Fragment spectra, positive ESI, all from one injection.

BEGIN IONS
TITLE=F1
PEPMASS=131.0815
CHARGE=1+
56.0500 44 C3H6N+ (C2H5NO2 lost)
59.0608 70 C2H7N2+ (C3H4O2 lost)
60.0449 32
62.9295 71
72.0811 224 C4H10N+ (CHNO2 lost)
74.0477 41
74.0967 113
85.0762 999 C4H9N2+ (CH2O2 lost)
86.0795 60
88.0044 163
88.0758 60 C4H10NO+ (HNCO lost)
88.0872 45
89.0022 43
91.8920 125
97.0096 104
98.0714 109
103.9555 45
113.0710 34
113.1074 55
121.9663 101
END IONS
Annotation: C5H11N2O2+; most likely C5H10N2O2 as [M+H]+. No structure assigned. Class: Carboxylic acids and derivatives. Estimated probability 0.90. Elutes at 7.7 min.
Candidates for C5H10N2O2 [M+H]+, with the chance of each: O=C(O)C1CCCNN1, p=0.14; 5-methylpyrazolidine-3-carboxylic acid, CC1CC(C(=O)O)NN1, p=0.13; piperazine-2-carboxylic acid, O=C(O)C1CNCCN1, p=0.08; 1-amino-l-proline, NN1CCCC1C(=O)O, p=0.05; something else, p=0.60

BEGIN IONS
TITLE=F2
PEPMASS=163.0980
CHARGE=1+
54.0344 409 C3H4N+
81.0450 450 C4H5N2+ (C4H6N2 lost)
82.0528 999
83.0242 182
83.0561 37
98.0714 47 C4H8N3+ (C4H3N lost)
121.0635 78
122.0713 304 C6H8N3+ (C2H3N lost)
123.0791 900 C6H9N3+•
124.0507 56
124.0825 66
124.0870 58 C6H10N3+ (C2HN lost)
136.0870 50 C7H10N3+ (HCN lost)
140.0819 140
148.0869 32
163.0980 301 C8H11N4+ (precursor)
END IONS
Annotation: The ion is C8H11N4+. Estimated probability 1.00. Elutes at 7.9 min.

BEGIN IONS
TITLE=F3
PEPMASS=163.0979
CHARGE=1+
54.0344 376 C3H4N+
81.0449 451 C4H5N2+ (C4H6N2 lost)
82.0527 999
83.0242 160
83.0561 50
98.0713 37
121.0635 72
122.0713 283 C6H8N3+ (C2H3N lost)
123.0791 828 C6H9N3+•
124.0506 35
124.0825 65
124.0870 56 C6H10N3+ (C2HN lost)
136.0870 34
140.0819 104
163.0979 254 C8H11N4+ (precursor)
END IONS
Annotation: The ion is C8H11N4+. Estimated probability 1.00. Elutes at 7.7 min.

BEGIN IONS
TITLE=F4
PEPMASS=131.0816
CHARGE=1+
56.9039 38
59.0609 65 C2H7N2+ (C3H4O2 lost)
60.0449 63 C2H6NO+ (C3H5NO lost)
62.9295 107
72.0811 213 C4H10N+ (CHNO2 lost)
74.0478 57
85.0762 999 C4H9N2+ (CH2O2 lost)
86.0796 70
88.0043 185
88.0759 58 C4H10NO+ (HNCO lost)
89.0021 95
91.8906 82
91.8935 96
97.0096 96
98.0072 43
98.0714 72
110.8577 39
121.9662 98
END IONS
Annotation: C5H11N2O2+; most likely C5H10N2O2 as [M+H]+. No structure assigned. Class: Carboxylic acids and derivatives. Estimated probability 0.91. Elutes at 7.9 min.
Candidates for C5H10N2O2 [M+H]+, with the chance of each: O=C(O)C1CCCNN1, p=0.14; 5-methylpyrazolidine-3-carboxylic acid, CC1CC(C(=O)O)NN1, p=0.13; piperazine-2-carboxylic acid, O=C(O)C1CNCCN1, p=0.08; 1-amino-l-proline, NN1CCCC1C(=O)O, p=0.05; something else, p=0.60

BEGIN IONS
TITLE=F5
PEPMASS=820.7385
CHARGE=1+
55.0548 176 C4H7+
57.0704 599 C4H9+
67.0546 443 C5H7+
69.0702 390 C5H9+
71.0859 455 C5H11+
79.0545 79 C6H7+
81.0701 722 C6H9+
83.0857 438 C6H11+
85.1014 259 C6H13+
91.8915 87
93.0700 135 C7H9+
95.0856 999 C7H11+
96.0889 80
97.1013 284 C7H13+
107.0857 133 C8H11+
109.1013 714 C8H13+
111.1170 143 C8H15+
121.1012 241 C9H13+
123.1170 283 C9H15+
135.1169 196 C10H15+
137.1324 118 C10H17+
149.1328 104 C11H17+
183.1745 139 C12H23O+
211.2057 80 C14H27O+
263.2373 80 C18H31O+
265.2528 147 C18H33O+
519.4410 93 C33H59O4+
521.4564 791 C33H61O4+
522.4601 291
523.4722 492 C33H63O4+
524.4751 171
547.4715 147 C35H63O4+
548.4741 88
549.4883 112 C35H65O4+
575.5044 158 C37H67O4+
603.5353 120 C39H71O4+
END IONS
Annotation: triacylglycerol; TG 48:2; C51H94O6; [M+NH4]+. Elutes at 7.6 min.

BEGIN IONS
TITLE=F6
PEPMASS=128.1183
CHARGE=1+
59.0609 127 C2H7N2+ (C4H7N lost)
60.0449 78
70.0655 233 C4H8N+ (C2H6N2 lost)
83.0606 52 C4H7N2+ (C2H7N lost)
85.0762 66 C4H9N2+ (C2H5N lost)
111.0918 999 C6H11N2+ (NH3 lost)
112.0951 67
128.1183 112 C6H14N3+ (precursor)
END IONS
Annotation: The ion is C6H14N3+. Estimated probability 1.00. Elutes at 7.8 min.
Candidates for C6H13N3 [M+H]+, with the chance of each: 2-(2-methyl-4,5-dihydroimidazol-1-yl)ethanamine, CC1=NCCN1CCN, p=0.10; something else, p=0.90

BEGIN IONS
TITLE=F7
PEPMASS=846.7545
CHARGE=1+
55.0548 247 C4H7+
57.0704 539 C4H9+
67.0546 604 C5H7+
69.0702 493 C5H9+
71.0859 356 C5H11+
79.0544 180 C6H7+
81.0701 757 C6H9+
83.0857 417 C6H11+
85.1014 231 C6H13+
91.0542 49 C7H7+
91.8928 81
93.0700 212 C7H9+
95.0856 999 C7H11+
97.1012 295 C7H13+
99.0805 49 C6H11O+
105.0698 59 C8H9+
107.0856 128 C8H11+
109.1012 529 C8H13+
111.1170 126 C8H15+
119.0855 60 C9H11+
121.1012 223 C9H13+
123.1168 209 C9H15+
133.1011 53 C10H13+
135.1167 209 C10H15+
137.1325 71 C10H17+
147.1169 59 C11H15+
149.1326 98 C11H17+
161.1326 52 C12H17+
163.1483 59 C12H19+
263.2370 52 C18H31O+
265.2523 70 C18H33O+
285.2428 82 C17H33O3+
547.4730 144 C35H63O4+
548.4748 74
549.4882 145 C35H65O4+
550.4913 55
END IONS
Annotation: C53H100NO6+; most likely C53H96O6 as [M+NH4]+. No structure assigned. Class: Glycerolipids. Estimated probability 0.98. Elutes at 7.9 min.

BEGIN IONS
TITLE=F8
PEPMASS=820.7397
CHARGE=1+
55.0548 250 C4H7+
57.0704 708 C4H9+
67.0546 568 C5H7+
69.0702 435 C5H9+
71.0859 523 C5H11+
73.0472 76
79.0545 111 C6H7+
81.0701 891 C6H9+
83.0857 449 C6H11+
85.1013 359 C6H13+
91.0575 141
93.0700 194 C7H9+
95.0856 999 C7H11+
96.0889 65
97.1012 230 C7H13+
107.0856 132 C8H11+
109.1013 609 C8H13+
110.1047 61
111.1169 116 C8H15+
121.1012 280 C9H13+
123.1169 225 C9H15+
135.1170 152 C10H15+
137.1326 66 C10H17+
149.1327 68 C11H17+
183.1746 95 C12H23O+
263.2366 72 C18H31O+
265.2531 64 C18H33O+
285.0099 58
299.0624 65
355.0696 59
521.4564 402 C33H61O4+
522.4595 142
523.4725 275 C33H63O4+
524.4756 94
547.4716 61 C35H63O4+
575.5037 82 C37H67O4+
END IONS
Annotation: [M+NH4]+ of TG 48:2, C51H94O6 (rule-based lipid annotation). Elutes at 7.8 min.

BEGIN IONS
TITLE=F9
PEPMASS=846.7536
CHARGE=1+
55.0548 198 C4H7+
57.0704 513 C4H9+
67.0546 677 C5H7+
68.0580 55
69.0703 512 C5H9+
71.0859 472 C5H11+
79.0546 114 C6H7+
81.0701 826 C6H9+
82.0734 72
83.0857 375 C6H11+
85.1014 236 C6H13+
91.8924 118
93.0700 237 C7H9+
93.8820 54
95.0856 999 C7H11+
96.0887 54
97.1012 198 C7H13+
105.0702 85 C8H9+
107.0856 94 C8H11+
109.1013 521 C8H13+
111.1169 77 C8H15+
121.1013 246 C9H13+
123.1169 253 C9H15+
133.1012 95 C10H13+
135.1168 164 C10H15+
137.1324 103 C10H17+
147.1170 57 C11H15+
149.1326 148 C11H17+
161.1328 64 C12H17+
163.1484 87 C12H19+
263.2374 61 C18H31O+
285.2430 54 C17H33O3+
547.4737 191 C35H63O4+
548.4730 61
549.4877 374 C35H65O4+
550.4910 146
END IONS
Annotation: C53H100NO6+; most likely C53H96O6 as [M+NH4]+. No structure assigned. Class: Glycerolipids. Estimated probability 0.98. Elutes at 7.7 min.

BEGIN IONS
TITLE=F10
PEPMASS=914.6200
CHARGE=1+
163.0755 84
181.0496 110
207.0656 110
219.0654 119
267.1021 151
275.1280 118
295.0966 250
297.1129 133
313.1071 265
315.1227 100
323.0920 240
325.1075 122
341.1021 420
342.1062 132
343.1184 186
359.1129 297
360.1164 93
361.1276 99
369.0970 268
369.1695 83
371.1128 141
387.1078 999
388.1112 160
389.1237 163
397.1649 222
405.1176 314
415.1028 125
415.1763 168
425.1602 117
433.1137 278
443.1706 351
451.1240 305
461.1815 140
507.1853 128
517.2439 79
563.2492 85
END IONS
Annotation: No annotation. Elutes at 7.8 min.

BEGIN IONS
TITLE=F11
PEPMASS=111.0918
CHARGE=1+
54.0344 37 C3H4N+ (C3H7N lost)
56.0500 67 C3H6N+ (C3H5N lost)
57.0452 11
58.0531 94
59.0609 28 C2H7N2+ (C4H4 lost)
67.0295 10
68.0499 66 C4H6N+ (C2H5N lost)
69.0451 158 C3H5N2+ (C3H6 lost)
70.0403 51
70.0655 236 C4H8N+ (C2H3N lost)
71.0607 321 C3H7N2+ (C3H4 lost)
81.0449 49 C4H5N2+ (C2H6 lost)
82.0654 12
83.0605 71 C4H7N2+ (C2H4 lost)
84.0684 11
85.0761 56 C4H9N2+ (C2H2 lost)
88.0043 115
89.0020 49
93.0449 17
94.0652 30 C6H8N+ (NH3 lost)
95.0604 105 C5H7N2+ (CH4 lost)
96.0557 11
96.0684 10
97.0096 58
98.0074 19
111.0917 999 C6H11N2+ (precursor)
END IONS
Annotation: The ion is C6H11N2+. Estimated probability 1.00. Elutes at 7.6 min.

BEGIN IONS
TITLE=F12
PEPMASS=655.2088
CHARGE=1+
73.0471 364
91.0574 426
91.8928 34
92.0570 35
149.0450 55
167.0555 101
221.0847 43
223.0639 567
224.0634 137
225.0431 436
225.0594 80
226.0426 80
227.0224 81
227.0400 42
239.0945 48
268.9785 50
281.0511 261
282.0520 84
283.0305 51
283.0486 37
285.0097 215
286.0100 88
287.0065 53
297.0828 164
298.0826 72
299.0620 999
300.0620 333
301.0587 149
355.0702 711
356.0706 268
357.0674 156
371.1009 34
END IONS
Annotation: No confident match or formula. Elutes at 7.8 min.

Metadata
Organism or sample type: Homo sapiens
Acquired on: Q Exactive
Material: human milk
